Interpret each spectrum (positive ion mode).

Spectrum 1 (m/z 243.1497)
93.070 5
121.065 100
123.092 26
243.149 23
Ion C15H19N2O+, likely [M+H]+ of C15H18N2O; structure open. Estimated probability 0.72. Observed at 286 s.
Peaks: 93.070: C7H9+ | 121.065: C8H9O+ | 123.092: C7H11N2+ | 243.149: C15H19N2O+ precursor

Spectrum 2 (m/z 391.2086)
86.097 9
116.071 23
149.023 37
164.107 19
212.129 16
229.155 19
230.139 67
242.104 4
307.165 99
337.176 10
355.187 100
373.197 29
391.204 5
Ion C17H31N2O8+, likely [M+H]+ of C17H30N2O8; structure open. Class: Carboxylic acids and derivatives. Estimated probability 0.98. Observed at 290 s.
Structure candidates for C17H30N2O8 [M+H]+, most likely first: CC(C)CC(NCC(=O)C(O)C(O)C(O)CO)C(=O)N1CCCC1C(=O)O (in silico): 15% | not listed: 85%
Peaks: 86.097: C5H12N+ | 116.071: C5H10NO2+ | 149.023: C8H5O3+ | 164.107: C10H14NO+ | 212.129: C11H18NO3+ | 229.155: C11H21N2O3+ | 230.139: C11H20NO4+ | 242.104: C11H16NO5+ | 307.165: C16H23N2O4+ loss of CH8O4 | 337.176: C17H25N2O5+ loss of 3 H2O | 355.187: C17H27N2O6+ loss of 2 H2O | 373.197: C17H29N2O7+ loss of H2O | 391.204: C17H31N2O8+ precursor

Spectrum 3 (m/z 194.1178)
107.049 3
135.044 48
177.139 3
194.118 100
The ion is C11H16NO2+. Estimated probability 1.00. Observed at 293 s.
Peaks: 107.049: C7H7O+ loss of C4H9NO | 135.044: C8H7O2+ loss of C3H9N | 194.118: C11H16NO2+ precursor

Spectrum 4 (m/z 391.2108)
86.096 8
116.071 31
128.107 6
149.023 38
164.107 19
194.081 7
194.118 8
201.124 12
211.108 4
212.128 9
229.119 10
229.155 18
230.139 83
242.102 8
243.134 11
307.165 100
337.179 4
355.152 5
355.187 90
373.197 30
Ion C17H31N2O8+, likely [M+H]+ of C17H30N2O8; structure open. Class: Carboxylic acids and derivatives. Estimated probability 0.97. Observed at 294 s.
Structure candidates for C17H30N2O8 [M+H]+, most likely first: CC(C)CC(NCC(=O)C(O)C(O)C(O)CO)C(=O)N1CCCC1C(=O)O (in silico): 15% | not listed: 85%
Peaks: 86.096: C5H12N+ | 116.071: C5H10NO2+ | 128.107: C7H14NO+ | 149.023: C8H5O3+ | 164.107: C10H14NO+ | 194.081: C10H12NO3+ | 194.118: C11H16NO2+ | 201.124: C9H17N2O3+ | 211.108: C10H15N2O3+ | 212.128: C11H18NO3+ | 229.119: C10H17N2O4+ | 229.155: C11H21N2O3+ | 230.139: C11H20NO4+ | 242.102: C11H16NO5+ | 243.134: C11H19N2O4+ | 307.165: C16H23N2O4+ loss of CH8O4 | 355.187: C17H27N2O6+ loss of 2 H2O | 373.197: C17H29N2O7+ loss of H2O

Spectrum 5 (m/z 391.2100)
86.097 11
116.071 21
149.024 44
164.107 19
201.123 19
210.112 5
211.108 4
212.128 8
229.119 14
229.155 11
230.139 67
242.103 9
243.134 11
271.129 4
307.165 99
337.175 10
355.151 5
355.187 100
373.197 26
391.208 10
Ion C17H31N2O8+, likely [M+H]+ of C17H30N2O8; structure open. Class: Carboxylic acids and derivatives. Estimated probability 0.96. Observed at 294 s.
Structure candidates for C17H30N2O8 [M+H]+, most likely first: CC(C)CC(NCC(=O)C(O)C(O)C(O)CO)C(=O)N1CCCC1C(=O)O (in silico): 15% | not listed: 85%
Peaks: 86.097: C5H12N+ | 116.071: C5H10NO2+ | 149.024: C8H5O3+ | 164.107: C10H14NO+ | 201.123: C9H17N2O3+ | 210.112: C11H16NO3+ | 211.108: C10H15N2O3+ | 212.128: C11H18NO3+ | 229.119: C10H17N2O4+ | 229.155: C11H21N2O3+ | 230.139: C11H20NO4+ | 242.103: C11H16NO5+ | 243.134: C11H19N2O4+ | 271.129: C12H19N2O5+ | 307.165: C16H23N2O4+ loss of CH8O4 | 337.175: C17H25N2O5+ loss of 3 H2O | 355.187: C17H27N2O6+ loss of 2 H2O | 373.197: C17H29N2O7+ loss of H2O | 391.208: C17H31N2O8+ precursor

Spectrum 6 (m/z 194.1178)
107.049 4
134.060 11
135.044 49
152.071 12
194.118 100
The ion is C11H16NO2+. Estimated probability 1.00. Observed at 299 s.
Structure candidates, most likely first: isoproterenol, CC(C)NCC(O)c1ccc(O)c(O)c1 as [M+H-H2O]+: 14% | 2-phenyl-2-(propan-2-ylamino)acetic acid, CC(C)NC(C(=O)O)c1ccccc1 as [M+H]+: 6% | (4-carboxyphenyl)methyl-trimethylazanium, C[N+](C)(C)Cc1ccc(C(=O)O)cc1 as [M]+: 5% | 2-phenyl-2-(propylamino)acetic acid, CCCNC(C(=O)O)c1ccccc1 as [M+H]+: 4% | not listed: 71%
Peaks: 107.049: C7H7O+ loss of C4H9NO | 134.060: C8H8NO+ loss of C3H8O | 135.044: C8H7O2+ loss of C3H9N | 152.071: C8H10NO2+ loss of C3H6 | 194.118: C11H16NO2+ precursor

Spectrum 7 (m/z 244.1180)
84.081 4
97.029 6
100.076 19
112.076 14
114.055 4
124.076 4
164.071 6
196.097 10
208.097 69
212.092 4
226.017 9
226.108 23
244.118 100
The ion is C11H18NO5+. Class: Organooxygen compounds. Estimated probability 0.99. Observed at 300 s.
Peaks: 84.081: C5H10N+ | 97.029: C5H5O2+ | 100.076: C5H10NO+ | 112.076: C6H10NO+ | 114.055: C5H8NO2+ | 124.076: C7H10NO+ | 164.071: C9H10NO2+ loss of C2H8O3 | 196.097: C10H14NO3+ loss of CH4O2 | 208.097: C11H14NO3+ loss of 2 H2O | 212.092: C10H14NO4+ loss of CH4O | 226.108: C11H16NO4+ loss of H2O | 244.118: C11H18NO5+ precursor

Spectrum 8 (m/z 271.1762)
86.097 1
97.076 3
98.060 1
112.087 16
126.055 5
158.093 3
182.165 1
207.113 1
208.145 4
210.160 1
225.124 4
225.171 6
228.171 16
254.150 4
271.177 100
Ion C12H23N4O3+, likely [M+H]+ of C12H22N4O3; structure open. Class: Carboxylic acids and derivatives. Estimated probability 0.85. Observed at 303 s.
Peaks: 86.097: C5H12N+ | 97.076: C5H9N2+ | 98.060: C5H8NO+ | 112.087: C5H10N3+ | 126.055: C6H8NO2+ | 158.093: C6H12N3O2+ | 182.165: C10H20N3+ loss of C2H3NO3 | 207.113: C11H15N2O2+ loss of CH8N2O | 208.145: C11H18N3O+ loss of CH5NO2 | 210.160: C11H20N3O+ loss of CH3NO2 | 225.124: C11H17N2O3+ loss of CH6N2 | 225.171: C11H21N4O+ loss of CH2O2 | 228.171: C11H22N3O2+ loss of HNCO | 254.150: C12H20N3O3+ loss of NH3 | 271.177: C12H23N4O3+ precursor

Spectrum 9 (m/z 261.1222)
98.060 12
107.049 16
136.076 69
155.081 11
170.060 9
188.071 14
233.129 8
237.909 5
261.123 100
Level 3: C14H16N2O3 | [M+H]+ | cyclo(tyrosyl-prolyl) or isomer | C1CCC2C(O)=NC(Cc3ccc(O)cc3)C(=O)N12. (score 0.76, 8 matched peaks). Observed at 304 s.
Peaks: 98.060: C5H8NO+ | 107.049: C7H7O+ | 136.076: C8H10NO+ | 155.081: C7H11N2O2+ | 233.129: C13H17N2O2+ loss of CO | 261.123: C14H17N2O3+ precursor

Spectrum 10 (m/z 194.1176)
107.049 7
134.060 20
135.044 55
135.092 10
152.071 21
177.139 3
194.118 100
The ion is C11H16NO2+. Estimated probability 1.00. Observed at 304 s.
Structure candidates, most likely first: isoproterenol, CC(C)NCC(O)c1ccc(O)c(O)c1 as [M+H-H2O]+: 14% | 2-phenyl-2-(propan-2-ylamino)acetic acid, CC(C)NC(C(=O)O)c1ccccc1 as [M+H]+: 6% | (4-carboxyphenyl)methyl-trimethylazanium, C[N+](C)(C)Cc1ccc(C(=O)O)cc1 as [M]+: 5% | 2-phenyl-2-(propylamino)acetic acid, CCCNC(C(=O)O)c1ccccc1 as [M+H]+: 4% | not listed: 71%
Peaks: 107.049: C7H7O+ loss of C4H9NO | 134.060: C8H8NO+ loss of C3H8O | 135.044: C8H7O2+ loss of C3H9N | 152.071: C8H10NO2+ loss of C3H6 | 194.118: C11H16NO2+ precursor

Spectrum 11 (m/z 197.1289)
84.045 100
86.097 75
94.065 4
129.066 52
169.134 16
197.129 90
The ion is C10H17N2O2+. Class: Carboxylic acids and derivatives. Estimated probability 0.93. Observed at 312 s.
Structure candidates, most likely first: N-(2-hydroxy-3-methylbutyl)-5-oxopyrrolidine-2-carboxamide, CC(C)C(O)CNC(=O)C1CCC(=O)N1 as [M+H-H2O]+: 6% | Fasoracetam, O=C1CCC(C(=O)N2CCCCC2)N1 as [M+H]+: 6% | N-(3-hydroxypentyl)-5-oxopyrrolidine-2-carboxamide, CCC(O)CCNC(=O)C1CCC(=O)N1 as [M+H-H2O]+: 3% | not listed: 85%
Peaks: 84.045: C4H6NO+ | 86.097: C5H12N+ | 94.065: C6H8N+ | 129.066: C5H9N2O2+ loss of C5H8 | 169.134: C9H17N2O+ loss of CO | 197.129: C10H17N2O2+ precursor

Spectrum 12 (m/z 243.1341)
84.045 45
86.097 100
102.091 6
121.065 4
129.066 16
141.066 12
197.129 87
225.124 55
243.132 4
Ion C11H19N2O4+, likely [M+H]+ of C11H18N2O4; structure open. Class: Carboxylic acids and derivatives. Estimated probability 0.84. Observed at 318 s.
Structure candidates for C11H18N2O4 [M+H]+, most likely first: 3-(5-butan-2-yl-3,6-dioxopiperazin-2-yl)propanoic acid, CCC(C)C1NC(=O)C(CCC(=O)O)NC1=O: 7% | PyroglutamylIsoleucine, CCC(C)C(NC(=O)C1CCC(=O)N1)C(=O)O: 6% | Pyroglutamylleucine, CC(C)CC(NC(=O)C1CCC(=O)N1)C(=O)O: 5% | not listed: 82%
Peaks: 84.045: C4H6NO+ | 86.097: C5H12N+ | 102.091: C5H12NO+ | 121.065: C8H9O+ | 129.066: C5H9N2O2+ | 141.066: C6H9N2O2+ | 197.129: C10H17N2O2+ loss of CH2O2 | 225.124: C11H17N2O3+ loss of H2O | 243.132: C11H19N2O4+ precursor

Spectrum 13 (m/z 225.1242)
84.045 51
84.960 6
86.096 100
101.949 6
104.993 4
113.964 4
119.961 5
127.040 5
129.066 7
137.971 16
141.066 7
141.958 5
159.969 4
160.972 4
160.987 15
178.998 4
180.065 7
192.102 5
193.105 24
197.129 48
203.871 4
The ion is C11H17N2O3+. Estimated probability 1.00. Observed at 320 s.
Structure candidates, most likely first: Pyroglutamylleucine, CC(C)CC(NC(=O)C1CCC(=O)N1)C(=O)O as [M+H-H2O]+: 14% | CC(C)CC1NC(=O)C(CCC(=O)O)NC1=O as [M+H-H2O]+: 13% | CC(C)CC1NC(=O)C2CC(=O)CN2C1=O as [M+H]+ (in silico): 3% | not listed: 70%
Peaks: 84.045: C4H6NO+ | 86.096: C5H12N+ | 127.040: C6H7O3+ loss of C5H10N2 | 129.066: C5H9N2O2+ loss of C6H8O | 141.066: C6H9N2O2+ loss of C5H8O | 180.065: C9H10NO3+ loss of C2H7N | 197.129: C10H17N2O2+ loss of CO

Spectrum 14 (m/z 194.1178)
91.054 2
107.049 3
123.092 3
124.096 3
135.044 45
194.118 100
The ion is C11H16NO2+. Estimated probability 1.00. Observed at 321 s.
Peaks: 91.054: C7H7+ | 107.049: C7H7O+ loss of C4H9NO | 135.044: C8H7O2+ loss of C3H9N | 194.118: C11H16NO2+ precursor

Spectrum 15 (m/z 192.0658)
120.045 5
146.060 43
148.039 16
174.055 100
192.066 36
The ion is C10H10NO3+. Estimated probability 1.00. Observed at 323 s.
Peaks: 120.045: C7H6NO+ loss of C3H4O2 | 146.060: C9H8NO+ loss of CH2O2 | 148.039: C8H6NO2+ loss of C2H4O | 174.055: C10H8NO2+ loss of H2O | 192.066: C10H10NO3+ precursor

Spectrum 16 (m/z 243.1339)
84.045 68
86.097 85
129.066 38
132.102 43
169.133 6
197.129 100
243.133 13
Ion C11H19N2O4+, likely [M+H]+ of C11H18N2O4; structure open. Estimated probability 0.84. Observed at 324 s.
Structure candidates for C11H18N2O4 [M+H]+, most likely first: 3-(5-butan-2-yl-3,6-dioxopiperazin-2-yl)propanoic acid, CCC(C)C1NC(=O)C(CCC(=O)O)NC1=O: 7% | PyroglutamylIsoleucine, CCC(C)C(NC(=O)C1CCC(=O)N1)C(=O)O: 6% | Pyroglutamylleucine, CC(C)CC(NC(=O)C1CCC(=O)N1)C(=O)O: 5% | not listed: 82%
Peaks: 84.045: C4H6NO+ | 86.097: C5H12N+ | 129.066: C5H9N2O2+ | 132.102: C6H14NO2+ | 169.133: C9H17N2O+ loss of C2H2O3 | 197.129: C10H17N2O2+ loss of CH2O2 | 243.133: C11H19N2O4+ precursor

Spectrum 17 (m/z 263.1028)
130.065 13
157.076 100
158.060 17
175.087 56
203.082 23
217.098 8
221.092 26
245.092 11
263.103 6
Ion C13H15N2O4+, likely [M+H]+ of C13H14N2O4; structure open. Class: Indoles and derivatives. Estimated probability 0.99. Observed at 327 s.
Structure candidates for C13H14N2O4 [M+H]+, most likely first: CC(=O)N1C(C(=O)O)CC2(O)c3ccccc3NC12: 40% | 2-acetamido-3-(2-oxo-1,3-dihydroindol-3-yl)propanoic acid, CC(=O)NC(CC1C(=O)Nc2ccccc21)C(=O)O: 16% | not listed: 44%
Peaks: 130.065: C9H8N+ | 157.076: C10H9N2+ | 158.060: C10H8NO+ | 175.087: C10H11N2O+ loss of C3H4O3 | 203.082: C11H11N2O2+ loss of C2H4O2 | 217.098: C12H13N2O2+ loss of CH2O2 | 221.092: C11H13N2O3+ loss of C2H2O | 245.092: C13H13N2O3+ loss of H2O | 263.103: C13H15N2O4+ precursor

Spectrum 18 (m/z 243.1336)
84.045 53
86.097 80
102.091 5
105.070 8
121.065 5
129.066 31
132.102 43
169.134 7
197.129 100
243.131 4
Ion C11H19N2O4+, likely [M+H]+ of C11H18N2O4; structure open. Class: Carboxylic acids and derivatives. Estimated probability 0.83. Observed at 329 s.
Structure candidates for C11H18N2O4 [M+H]+, most likely first: 3-(5-butan-2-yl-3,6-dioxopiperazin-2-yl)propanoic acid, CCC(C)C1NC(=O)C(CCC(=O)O)NC1=O: 7% | PyroglutamylIsoleucine, CCC(C)C(NC(=O)C1CCC(=O)N1)C(=O)O: 6% | Pyroglutamylleucine, CC(C)CC(NC(=O)C1CCC(=O)N1)C(=O)O: 5% | not listed: 82%
Peaks: 84.045: C4H6NO+ | 86.097: C5H12N+ | 102.091: C5H12NO+ | 105.070: C8H9+ | 121.065: C8H9O+ | 129.066: C5H9N2O2+ | 132.102: C6H14NO2+ | 169.134: C9H17N2O+ loss of C2H2O3 | 197.129: C10H17N2O2+ loss of CH2O2

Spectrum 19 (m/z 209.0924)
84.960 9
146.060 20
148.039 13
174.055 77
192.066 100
The ion is C10H13N2O3+. Estimated probability 1.00. Observed at 331 s.
Peaks: 146.060: C9H8NO+ loss of CH5NO2 | 148.039: C8H6NO2+ loss of C2H7NO | 174.055: C10H8NO2+ loss of H2O + NH3 | 192.066: C10H10NO3+ loss of NH3

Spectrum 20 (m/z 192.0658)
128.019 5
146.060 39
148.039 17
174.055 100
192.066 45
The ion is C10H10NO3+. Estimated probability 1.00. Observed at 333 s.
Peaks: 146.060: C9H8NO+ loss of CH2O2 | 148.039: C8H6NO2+ loss of C2H4O | 174.055: C10H8NO2+ loss of H2O | 192.066: C10H10NO3+ precursor

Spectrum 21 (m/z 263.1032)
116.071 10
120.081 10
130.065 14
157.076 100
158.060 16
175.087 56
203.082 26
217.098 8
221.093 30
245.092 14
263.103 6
Ion C13H15N2O4+, likely [M+H]+ of C13H14N2O4; structure open. Class: Indoles and derivatives. Estimated probability 0.99. Observed at 333 s.
Structure candidates for C13H14N2O4 [M+H]+, most likely first: CC(=O)N1C(C(=O)O)CC2(O)c3ccccc3NC12: 40% | 2-acetamido-3-(2-oxo-1,3-dihydroindol-3-yl)propanoic acid, CC(=O)NC(CC1C(=O)Nc2ccccc21)C(=O)O: 16% | not listed: 44%
Peaks: 116.071: C5H10NO2+ | 120.081: C8H10N+ | 130.065: C9H8N+ | 157.076: C10H9N2+ | 158.060: C10H8NO+ | 175.087: C10H11N2O+ loss of C3H4O3 | 203.082: C11H11N2O2+ loss of C2H4O2 | 217.098: C12H13N2O2+ loss of CH2O2 | 221.093: C11H13N2O3+ loss of C2H2O | 245.092: C13H13N2O3+ loss of H2O | 263.103: C13H15N2O4+ precursor

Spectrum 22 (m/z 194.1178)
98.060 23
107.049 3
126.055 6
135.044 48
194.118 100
The ion is C11H16NO2+. Estimated probability 0.99. Observed at 334 s.
Structure candidates for C11H16NO2 [M]+, most likely first: (4-carboxyphenyl)methyl-trimethylazanium, C[N+](C)(C)Cc1ccc(C(=O)O)cc1: 30% | not listed: 70%
Peaks: 98.060: C5H8NO+ loss of C6H8O | 107.049: C7H7O+ loss of C4H9NO | 126.055: C6H8NO2+ loss of C5H8 | 135.044: C8H7O2+ loss of C3H9N | 194.118: C11H16NO2+ precursor

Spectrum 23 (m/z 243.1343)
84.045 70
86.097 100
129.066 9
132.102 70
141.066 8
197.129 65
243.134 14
Ion C11H19N2O4+, likely [M+H]+ of C11H18N2O4; structure open. Class: Carboxylic acids and derivatives. Estimated probability 0.83. Observed at 341 s.
Structure candidates for C11H18N2O4 [M+H]+, most likely first: 3-(5-butan-2-yl-3,6-dioxopiperazin-2-yl)propanoic acid, CCC(C)C1NC(=O)C(CCC(=O)O)NC1=O: 7% | PyroglutamylIsoleucine, CCC(C)C(NC(=O)C1CCC(=O)N1)C(=O)O: 6% | Pyroglutamylleucine, CC(C)CC(NC(=O)C1CCC(=O)N1)C(=O)O: 5% | not listed: 82%
Peaks: 84.045: C4H6NO+ | 86.097: C5H12N+ | 129.066: C5H9N2O2+ | 132.102: C6H14NO2+ | 141.066: C6H9N2O2+ | 197.129: C10H17N2O2+ loss of CH2O2 | 243.134: C11H19N2O4+ precursor

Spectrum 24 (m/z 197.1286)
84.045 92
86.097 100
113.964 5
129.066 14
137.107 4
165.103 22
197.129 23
The ion is C10H17N2O2+. Class: Carboxylic acids and derivatives. Possibly formed in the source. Estimated probability 0.93. Observed at 343 s.
Peaks: 84.045: C4H6NO+ | 86.097: C5H12N+ | 129.066: C5H9N2O2+ loss of C5H8 | 137.107: C8H13N2+ loss of C2H4O2 | 165.103: C9H13N2O+ loss of CH4O | 197.129: C10H17N2O2+ precursor

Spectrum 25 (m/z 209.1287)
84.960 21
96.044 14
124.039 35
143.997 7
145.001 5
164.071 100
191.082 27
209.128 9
The ion is C11H17N2O2+. Estimated probability 0.98. Observed at 343 s.
Peaks: 96.044: C5H6NO+ | 124.039: C6H6NO2+ loss of C5H11N | 164.071: C9H10NO2+ loss of C2H7N | 209.128: C11H17N2O2+ precursor

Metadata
Organism or sample type: Fusarium culmorum
Instrument: Q-Exactive
Preparation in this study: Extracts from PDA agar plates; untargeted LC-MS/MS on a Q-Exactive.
Sample metadata: medium: PDA agar; treatment: monoculture
Dataset: Fusarium - Serratia Interaction
MassIVE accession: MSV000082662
